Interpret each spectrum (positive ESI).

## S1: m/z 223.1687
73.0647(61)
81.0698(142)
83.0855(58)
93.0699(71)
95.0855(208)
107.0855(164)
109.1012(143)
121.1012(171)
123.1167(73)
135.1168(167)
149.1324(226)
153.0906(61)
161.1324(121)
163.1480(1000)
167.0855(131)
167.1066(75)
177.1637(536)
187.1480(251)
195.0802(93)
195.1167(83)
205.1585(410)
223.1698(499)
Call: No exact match. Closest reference: 5-(6-Methyl-6-hydroxyheptyl)furan-2(5H)-one, CC(C)(O)CCCCCC1C=CC(=O)O1 ([M+H-H2O]+ 195.1380), shifted by +28.0313 (+C2H4). That gives C14H23O2+. Treat the relationship as a lead only. Retention 18.6 min.
Annotated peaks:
  73.0647 C4H9O+
  81.0698 C6H9+
  83.0855 C6H11+
  93.0699 C7H9+
  95.0855 C7H11+
  107.0855 C8H11+
  109.1012 C8H13+
  121.1012 C9H13+
  123.1167 C9H15+
  135.1168 C10H15+ (C4H8O2 lost)
  149.1324 C11H17+ (C3H6O2 lost)
  153.0906 C9H13O2+ (C5H10 lost)
  161.1324 C12H17+ (C2H6O2 lost)
  163.1480 C12H19+ (C2H4O2 lost)
  167.1066 C10H15O2+ (C4H8 lost)
  177.1637 C13H21+ (CH2O2 lost)
  187.1480 C14H19+ (2 H2O lost)
  205.1585 C14H21O+ (H2O lost)
  223.1698 C14H23O2+ precursor

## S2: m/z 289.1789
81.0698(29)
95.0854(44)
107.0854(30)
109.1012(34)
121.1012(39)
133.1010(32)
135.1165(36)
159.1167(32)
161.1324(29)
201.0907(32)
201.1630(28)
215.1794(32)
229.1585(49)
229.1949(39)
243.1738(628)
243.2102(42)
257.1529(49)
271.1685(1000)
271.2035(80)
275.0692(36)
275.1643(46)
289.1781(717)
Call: Ion formula C18H25O3+; adduct and structure open. (p = 0.99). Retention 18.6 min.
Annotated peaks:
  95.0854 C7H11+
  229.1585 C16H21O+ (C2H4O2 lost)
  243.1738 C17H23O+ (CH2O2 lost)
  257.1529 C17H21O2+ (CH4O lost)
  271.1685 C18H23O2+ (H2O lost)
  275.1643 C17H23O3+ (CH2 lost)
  289.1781 C18H25O3+ precursor

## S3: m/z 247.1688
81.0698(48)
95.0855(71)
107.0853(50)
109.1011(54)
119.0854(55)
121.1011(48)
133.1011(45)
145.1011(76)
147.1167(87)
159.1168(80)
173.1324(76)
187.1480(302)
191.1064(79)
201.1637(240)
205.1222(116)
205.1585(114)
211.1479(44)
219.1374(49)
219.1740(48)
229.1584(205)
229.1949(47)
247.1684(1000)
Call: Ion formula C16H23O2+; adduct and structure open. (p = 0.99). Retention 18.6 min.
Annotated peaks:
  81.0698 C6H9+
  95.0855 C7H11+
  107.0853 C8H11+
  109.1011 C8H13+
  119.0854 C9H11+
  121.1011 C9H13+
  133.1011 C10H13+
  145.1011 C11H13+
  147.1167 C11H15+
  159.1168 C12H15+ (C4H8O2 lost)
  173.1324 C13H17+ (C3H6O2 lost)
  187.1480 C14H19+ (C2H4O2 lost)
  191.1064 C12H15O2+ (C4H8 lost)
  201.1637 C15H21+ (CH2O2 lost)
  205.1222 C13H17O2+ (C3H6 lost)
  205.1585 C14H21O+ (C2H2O lost)
  211.1479 C16H19+ (2 H2O lost)
  219.1374 C14H19O2+ (C2H4 lost)
  219.1740 C15H23O+ (CO lost)
  229.1584 C16H21O+ (H2O lost)
  247.1684 C16H23O2+ precursor

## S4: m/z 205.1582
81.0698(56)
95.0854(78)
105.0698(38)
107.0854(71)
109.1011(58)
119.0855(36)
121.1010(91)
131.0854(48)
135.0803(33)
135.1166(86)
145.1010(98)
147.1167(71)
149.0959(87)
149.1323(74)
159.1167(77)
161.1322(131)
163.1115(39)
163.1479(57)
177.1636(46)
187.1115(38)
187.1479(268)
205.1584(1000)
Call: Ion formula C14H21O+; adduct and structure open. (p = 1.00) May be an in-source fragment of S1. Retention 18.6 min.
Annotated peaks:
  81.0698 C6H9+
  95.0854 C7H11+
  105.0698 C8H9+
  107.0854 C8H11+ (C6H10O lost)
  109.1011 C8H13+ (C6H8O lost)
  119.0855 C9H11+ (C5H10O lost)
  121.1010 C9H13+ (C5H8O lost)
  131.0854 C10H11+ (C4H10O lost)
  135.0803 C9H11O+ (C5H10 lost)
  135.1166 C10H15+ (C4H6O lost)
  145.1010 C11H13+ (C3H8O lost)
  147.1167 C11H15+ (C3H6O lost)
  149.0959 C10H13O+ (C4H8 lost)
  149.1323 C11H17+ (C3H4O lost)
  159.1167 C12H15+ (C2H6O lost)
  161.1322 C12H17+ (C2H4O lost)
  163.1115 C11H15O+ (C3H6 lost)
  163.1479 C12H19+ (C2H2O lost)
  177.1636 C13H21+ (CO lost)
  187.1479 C14H19+ (H2O lost)
  205.1584 C14H21O+ precursor

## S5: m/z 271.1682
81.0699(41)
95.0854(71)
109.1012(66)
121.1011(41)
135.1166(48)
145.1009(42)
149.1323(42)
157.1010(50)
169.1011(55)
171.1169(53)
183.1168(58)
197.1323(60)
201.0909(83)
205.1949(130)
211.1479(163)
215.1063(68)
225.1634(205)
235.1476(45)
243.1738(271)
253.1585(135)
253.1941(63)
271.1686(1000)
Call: Ion formula C18H23O2+; adduct and structure open. (p = 0.99). Retention 18.6 min.
Annotated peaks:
  81.0699 C6H9+
  95.0854 C7H11+
  109.1012 C8H13+
  121.1011 C9H13+
  135.1166 C10H15+
  145.1009 C11H13+
  149.1323 C11H17+
  157.1010 C12H13+
  169.1011 C13H13+
  171.1169 C13H15+
  183.1168 C14H15+ (C4H8O2 lost)
  197.1323 C15H17+ (C3H6O2 lost)
  201.0909 C13H13O2+ (C5H10 lost)
  211.1479 C16H19+ (C2H4O2 lost)
  215.1063 C14H15O2+ (C4H8 lost)
  225.1634 C17H21+ (CH2O2 lost)
  235.1476 C18H19+ (2 H2O lost)
  243.1738 C17H23O+ (CO lost)
  253.1585 C18H21O+ (H2O lost)
  271.1686 C18H23O2+ precursor

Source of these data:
Instrument: Q Exactive HF
Material: river surface water
Extract: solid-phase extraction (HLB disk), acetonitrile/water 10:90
Setting: river, Luxembourg monitoring
Method: LC-HRMS Q Exactive HF, positive mode
Data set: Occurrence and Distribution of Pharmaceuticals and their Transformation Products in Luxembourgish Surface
